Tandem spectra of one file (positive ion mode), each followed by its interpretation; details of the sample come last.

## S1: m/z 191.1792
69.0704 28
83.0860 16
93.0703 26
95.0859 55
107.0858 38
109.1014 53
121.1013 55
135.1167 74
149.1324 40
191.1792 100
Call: Composition C14H23+; not identified further. Eluted at 9.7 min.
Peak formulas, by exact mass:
- 69.0704 C5H9+
- 83.0860 C6H11+
- 93.0703 C7H9+
- 95.0859 C7H11+
- 107.0858 C8H11+
- 109.1014 C8H13+
- 149.1324 C11H17+
- 191.1792 C14H23+ precursor

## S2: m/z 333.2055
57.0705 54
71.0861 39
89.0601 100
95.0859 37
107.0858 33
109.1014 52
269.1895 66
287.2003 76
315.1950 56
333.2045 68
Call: Composition C20H29O4+; not identified further. Eluted at 9.7 min.
Peak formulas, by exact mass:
- 57.0705 C4H9+
- 71.0861 C5H11+
- 95.0859 C7H11+
- 107.0858 C8H11+
- 109.1014 C8H13+
- 269.1895 C19H25O+
- 287.2003 C19H27O2+
- 315.1950 C20H27O3+
- 333.2045 C20H29O4+ precursor

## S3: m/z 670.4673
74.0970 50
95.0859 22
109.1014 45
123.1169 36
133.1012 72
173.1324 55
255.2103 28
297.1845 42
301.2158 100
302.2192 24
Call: Composition C40H64NO7+; not identified further. Eluted at 9.7 min.
Peak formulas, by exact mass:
- 95.0859 C7H11+
- 109.1014 C8H13+
- 255.2103 C19H27+
- 297.1845 C20H25O2+
- 301.2158 C20H29O2+

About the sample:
Source given for the study: environmental samples
Instrument: Q Exactive HF
Preparation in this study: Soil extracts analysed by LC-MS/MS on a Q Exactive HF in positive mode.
Setting: forest
Material: forest soil
Method: positive mode LC-MS/MS, Q Exactive HF
Title: Tuebingen Forest Soil Meta-Metabolome
Accession: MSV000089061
